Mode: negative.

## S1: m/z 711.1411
59.014:3 65.003:4 83.014:2 107.014:7 121.029:6[C7H5O2-] 151.004:32 178.999:15 243.030:7[C13H7O5-] 254.022:2 255.030:18 271.025:36 272.031:2 273.040:2 299.020:4 300.027:75[C15H8O7-•] 301.035:100[C15H9O7-] 302.039:5 463.088:80[C21H19O12-] 464.093:5 505.099:34[C23H21O13-] 506.103:4 667.153:6[C29H31O18-]
-> C30H31O20-; most likely C30H32O20 as [M-H]-. No structure assigned. Likely class: Flavonoids. Estimated probability 0.98. Energy setting: 27.5.
Ranked candidates for C30H32O20 [M-H]-: 0.12 O=C(O)CC(=O)OCC1OC(Oc2c(-c3ccc(OC4OC(CO)C(O)C(O)C4O)c(O)c3)oc3cc(O)cc(O)c3c2=O)C(O)C(O)C1O | 0.06 O=C(O)CC(=O)OCC1OC(Oc2cc(-c3oc4cc(O)cc(O)c4c(=O)c3OC3OC(CO)C(O)C(O)C3O)ccc2O)C(O)C(O)C1O (in silico) | 0.82 none of these

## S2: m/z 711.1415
59.014:3 65.003:3 107.014:6 121.029:5[C7H5O2-] 151.004:28 178.999:14 243.030:5[C13H7O5-] 255.030:17 271.025:32 272.029:2 299.020:4 300.027:71[C15H8O7-•] 301.035:100[C15H9O7-] 302.039:5 463.088:73[C21H19O12-] 464.092:5 505.099:25[C23H21O13-] 506.103:2 667.150:3
-> C30H31O20-; most likely C30H32O20 as [M-H]-. No structure assigned. Likely class: Flavonoids. Estimated probability 0.98. Energy setting: 27.5.
Ranked candidates for C30H32O20 [M-H]-: 0.12 O=C(O)CC(=O)OCC1OC(Oc2c(-c3ccc(OC4OC(CO)C(O)C(O)C4O)c(O)c3)oc3cc(O)cc(O)c3c2=O)C(O)C(O)C1O | 0.06 O=C(O)CC(=O)OCC1OC(Oc2cc(-c3oc4cc(O)cc(O)c4c(=O)c3OC3OC(CO)C(O)C(O)C3O)ccc2O)C(O)C(O)C1O (in silico) | 0.82 none of these

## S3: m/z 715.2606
59.014:3 71.014:2 93.035:4 121.030:6[C7H5O2-] 122.037:14[C7H6O2-•] 136.017:14[C7H4O3-•] 149.024:14[C8H5O3-] 150.032:96[C8H6O3-•] 151.040:18[C8H7O3-] 164.048:3 165.056:100[C9H9O3-] 166.060:2 175.040:2 180.043:5 190.064:3 195.066:89[C10H11O4-] 299.092:2 327.124:4 357.135:23[C20H21O6-] 505.187:19[C29H29O8-] 553.208:33[C30H33O10-] 554.211:3
-> C36H43O15-; most likely C36H44O15 as [M-H]-. No structure assigned. Likely class: Lignan glycosides. Estimated probability 0.99. Energy setting: 27.5.

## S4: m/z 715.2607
59.014:6[C2H3O2-] 61.988:5 71.014:4 89.025:3 101.025:2 121.030:14[C7H5O2-] 122.037:12[C7H6O2-•] 133.030:3 135.045:9[C8H7O2-] 136.016:18[C7H4O3-•] 137.024:4[C7H5O3-] 149.024:30[C8H5O3-] 150.032:58[C8H6O3-•] 151.040:31[C8H7O3-] 160.053:3 163.040:4[C9H7O3-] 164.048:7 165.056:57[C9H9O3-] 175.040:7[C10H7O3-] 189.055:5[C11H9O3-] 190.063:9 195.066:25[C10H11O4-] 299.093:5[C17H15O5-] 327.122:3 339.125:2 343.117:2 357.134:23 460.153:2 475.176:4[C28H27O7-] 490.164:3 505.187:100[C29H29O8-] 506.189:7 535.200:3 553.207:47[C30H33O10-] 667.241:4[C35H39O13-] 715.262:6[precursor]
-> C36H43O15-; most likely C36H44O15 as [M-H]-. No structure assigned. Likely class: Lignan glycosides. Estimated probability 0.99. Energy setting: 27.5.

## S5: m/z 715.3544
59.014:100[C2H3O2-] 61.988:4 71.014:34[C3H3O2-] 73.029:10[C3H5O2-] 85.030:12[C4H5O2-] 89.024:31[C3H5O3-] 95.014:3[C5H3O2-] 101.025:21[C4H5O3-] 113.024:20[C5H5O3-] 119.028:2 119.035:13[C4H7O4-] 143.035:3[C6H7O4-] 161.045:5[C6H9O5-] 179.056:8[C6H11O6-] 374.016:2 474.433:3 506.214:3 611.344:48[C32H51O11-] 612.344:6 629.354:36[C32H53O12-] 630.358:5 671.365:18[C34H55O13-] 672.370:5
-> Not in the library, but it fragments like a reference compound (C=C1C(OC2OC(CO)C(O)C(O)C2O)CC2C(C)(C)C(O)CCC2(C)C1CCC(C)=CCOC(=O)CC(=O)O) offset by +146.0579 = +C6H10O4. Formula C35H56O15, [M-H]-. The formula is firmer than the structure. Energy setting: 27.5.

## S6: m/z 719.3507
59.014:5[C2H3O2-] 71.014:3 101.025:4 275.202:3 317.212:3 335.222:6[C20H31O4-] 497.276:100[C26H41O9-] 498.278:8
-> Composition C34H55O16-; not identified further. Likely class: Prenol lipids. Estimated probability 1.00. Energy setting: 27.5.

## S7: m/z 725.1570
135.045:2 149.009:3 151.004:5 179.035:2 227.036:2 242.022:14 243.029:17[C13H7O5-] 257.046:6[C14H9O5-] 270.017:20 271.025:20 285.040:15[C15H9O6-] 286.046:4 298.012:3 299.021:8 300.028:19[C15H8O7-•] 313.035:58[C16H9O7-] 314.043:36[C16H10O7-•] 315.051:55[C16H11O7-] 316.055:2 357.062:7[C18H13O8-] 476.096:7 477.104:17[C22H21O12-] 519.114:100[C24H23O13-] 520.117:8 561.125:13[C26H25O14-] 681.167:36[C30H33O18-] 682.174:4
-> C31H33O20-; most likely C31H34O20 as [M-H]-. No structure assigned. Likely class: Flavonoids. Estimated probability 0.98. Energy setting: 27.5.

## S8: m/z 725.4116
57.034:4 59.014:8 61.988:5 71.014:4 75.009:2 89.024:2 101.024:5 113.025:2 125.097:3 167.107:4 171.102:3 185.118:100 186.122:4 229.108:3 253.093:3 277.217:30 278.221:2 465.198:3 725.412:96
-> Unknown. Energy setting: 27.5.

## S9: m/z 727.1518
71.014:11[C3H3O2-] 72.993:2 112.988:2 115.004:31[C4H3O4-] 119.050:24[C8H7O-] 125.025:3 133.014:100[C4H5O5-] 135.045:2 147.045:11[C9H7O2-] 163.040:32[C9H7O3-] 279.050:10 284.033:4 285.040:12[C15H9O6-] 297.040:13[C16H9O6-] 298.048:12[C16H10O6-•] 299.055:8 311.056:4 327.051:43[C17H11O7-] 339.051:6[C18H11O7-] 357.061:34[C18H13O8-] 358.065:2 429.082:3 447.093:94[C21H19O11-] 448.096:7
-> C34H31O18-; most likely C34H32O18 as [M-H]-. No structure assigned. Estimated probability 0.95. Energy setting: 27.5.

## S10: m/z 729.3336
59.014:66[C2H3O2-] 61.988:20 71.014:39[C3H3O2-] 85.030:13[C4H5O2-] 89.024:18[C3H5O3-] 89.121:7 101.024:18[C4H5O3-] 113.024:21[C5H5O3-] 297.262:9 685.344:100[C34H53O14-] 686.348:14
-> Composition C35H53O16-; not identified further. Estimated probability 0.98. Energy setting: 27.5.

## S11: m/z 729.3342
59.014:42[C2H3O2-] 71.014:16[C3H3O2-] 73.029:13[C3H5O2-] 83.014:4[C4H3O2-] 85.030:4 89.025:11[C3H5O3-] 101.024:12[C4H5O3-] 113.024:8[C5H5O3-] 119.035:4 301.218:3 481.281:5[C26H41O8-] 523.291:100[C28H43O9-] 524.294:11
-> C35H53O16-; most likely C35H54O16 as [M-H]-. No structure assigned. Likely class: Prenol lipids. Estimated probability 0.86. Energy setting: 27.5.

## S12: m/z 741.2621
59.014:100[C2H3O2-] 60.017:2 71.014:60[C3H3O2-] 85.030:10[C4H5O2-] 87.009:3 89.024:87[C3H5O3-] 95.014:4 101.025:27[C4H5O3-] 113.025:25[C5H5O3-] 119.035:31[C4H7O4-] 131.035:5[C5H7O4-] 143.035:9[C6H7O4-] 161.046:10[C6H9O5-] 179.056:41[C6H11O6-] 501.177:18[C26H29O10-]
-> C34H45O18-; most likely C32H42O16 as [M+CH3COO]-. No structure assigned. Estimated probability 0.77. Energy setting: 27.5.

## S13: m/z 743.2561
59.014:33[C2H3O2-] 61.988:7 68.998:27[C3HO2-] 71.014:4[C3H3O2-] 82.954:41 108.022:46[C6H4O2-•] 109.029:8[C6H5O2-] 122.037:6 123.009:14 123.045:42[C7H7O2-] 132.022:7 136.016:10[C7H4O3-•] 138.032:17[C7H6O3-•] 148.017:4 150.032:22[C8H6O3-•] 151.003:4 151.040:15[C8H7O3-] 161.025:20[C9H5O3-] 162.032:59[C9H6O3-•] 163.040:20[C9H7O3-] 166.027:10[C8H6O4-•] 177.056:81[C10H9O3-] 178.027:47[C9H6O4-•] 179.035:5[C9H7O4-] 181.051:11[C9H9O4-] 193.051:98[C10H9O4-] 194.059:12[C10H10O4-•] 339.087:9[C19H15O6-] 357.097:4[C19H17O7-] 369.134:4 387.145:9[C21H23O7-] 551.191:5 563.194:10[C31H31O10-] 581.203:100[C31H33O11-] 582.206:10 743.254:45[precursor]
-> C37H43O16-; most likely C37H44O16 as [M-H]-. No structure assigned. Estimated probability 0.97. Energy setting: 27.5.

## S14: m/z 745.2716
59.014:47[C2H3O2-] 61.988:4 71.014:11[C3H3O2-] 89.025:9[C3H5O3-] 93.035:4 101.024:6[C4H5O3-] 113.024:4[C5H5O3-] 119.035:5[C4H7O4-] 121.030:13[C7H5O2-] 122.037:19[C7H6O2-•] 135.045:17[C8H7O2-] 136.017:13[C7H4O3-•] 137.024:3 149.025:29[C8H5O3-] 150.032:100[C8H6O3-•] 151.040:19[C8H7O3-] 164.048:7 165.056:94[C9H9O3-] 166.027:12[C8H6O4-•] 166.059:3 167.034:3 175.040:5[C10H7O3-] 180.043:5 181.051:19[C9H9O4-] 189.056:4 190.063:6 195.066:63[C10H11O4-] 339.087:4 357.134:7[C20H21O6-] 369.134:5[C21H21O6-] 387.145:51[C21H23O7-] 535.198:70[C30H31O9-] 536.199:7 565.201:4 583.219:52[C31H35O11-] 584.222:4
-> C37H45O16-; most likely C37H46O16 as [M-H]-. No structure assigned. Likely class: Lignan glycosides. Estimated probability 0.99. Energy setting: 27.5.

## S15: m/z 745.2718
59.014:100[C2H3O2-] 61.988:4 64.896:2 71.014:55[C3H3O2-] 85.030:8[C4H5O2-] 89.024:77[C3H5O3-] 92.858:2 93.034:2 95.014:5[C5H3O2-] 97.010:3 101.025:35[C4H5O3-] 113.025:25[C5H5O3-] 119.035:38[C4H7O4-] 120.067:3 122.037:7 131.035:5[C5H7O4-] 143.035:6[C6H7O4-] 149.025:13[C8H5O3-] 149.045:3 150.032:31[C8H6O3-•] 154.875:2 161.045:4 165.056:38[C9H9O3-] 179.056:12[C6H11O6-] 179.070:3 195.066:21[C10H11O4-] 339.088:17[C19H15O6-] 354.111:6 366.393:3 369.134:26[C21H21O6-] 517.186:10 535.201:4 732.448:3 745.277:4[precursor]
-> C37H45O16-; most likely C37H46O16 as [M-H]-. No structure assigned. Estimated probability 0.98. Energy setting: 27.5.

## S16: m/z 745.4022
59.014:100[C2H3O2-] 61.988:7 71.014:21[C3H3O2-] 73.030:9[C3H5O2-] 83.014:5[C4H3O2-] 85.030:15[C4H5O2-] 87.009:2 89.024:7[C3H5O3-] 95.014:4 99.009:2 101.025:17[C4H5O3-] 113.024:13[C5H5O3-] 119.035:2 143.035:2 161.046:3 377.269:2 427.283:2 445.295:5[C27H41O5-] 463.308:7[C27H43O6-] 481.317:20[C27H45O7-] 539.282:20 540.286:3 581.335:4 589.332:2 607.346:8 608.352:2 625.359:100[C33H53O11-] 626.361:14 643.369:17[C33H55O12-] 644.377:3 685.382:19[C35H57O13-] 686.380:2
-> Composition C37H61O15-; not identified further. Estimated probability 0.93. Energy setting: 27.5.

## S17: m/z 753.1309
59.014:8[C2H3O2-] 71.014:3 72.993:7[C2HO3-] 87.009:18[C3H3O3-] 96.960:3 103.004:5[C3H3O4-] 109.029:6[C6H5O2-] 112.988:43[C4HO4-] 115.004:7[C4H3O4-] 119.050:41[C8H7O-] 121.029:3 130.999:4 133.014:14[C4H5O5-] 133.030:13[C8H5O2-] 134.037:3 135.045:100[C8H7O2-] 137.024:8[C7H5O3-] 145.029:12[C9H5O2-] 147.045:8[C9H7O2-] 149.009:55[C4H5O6-] 159.045:3 161.025:16[C9H5O3-] 163.040:79[C9H7O3-] 175.040:11[C10H7O3-] 179.035:83[C9H7O4-] 180.038:4 191.035:6[C10H7O4-] 203.035:23[C11H7O4-] 215.035:4[C12H7O4-] 219.030:29[C11H7O5-] 231.029:6 277.035:35[C13H9O7-] 293.030:56[C13H9O8-] 295.046:79[C13H11O8-] 311.040:31 473.071:3
-> Tentative composition C35H29O19-. Estimated probability 0.64. Energy setting: 27.5.

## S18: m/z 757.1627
71.014:5[C3H3O2-] 115.004:2 117.034:2 133.029:7[C8H5O2-] 134.037:22[C8H6O2-•] 149.061:2 193.051:36[C10H9O4-] 284.032:5 285.040:10[C15H9O6-] 297.040:13[C16H9O6-] 298.048:9 299.056:8[C16H11O6-] 311.056:2 327.051:40[C17H11O7-] 339.051:5[C18H11O7-] 357.061:31[C18H13O8-] 429.082:4 447.093:100[C21H19O11-] 448.097:5
-> C35H33O19-; most likely C35H34O19 as [M-H]-. No structure assigned. Estimated probability 0.86. Energy setting: 27.5.

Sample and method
Source given for the study: Sagittaria trifolia
MS platform: Q Exactive
Project: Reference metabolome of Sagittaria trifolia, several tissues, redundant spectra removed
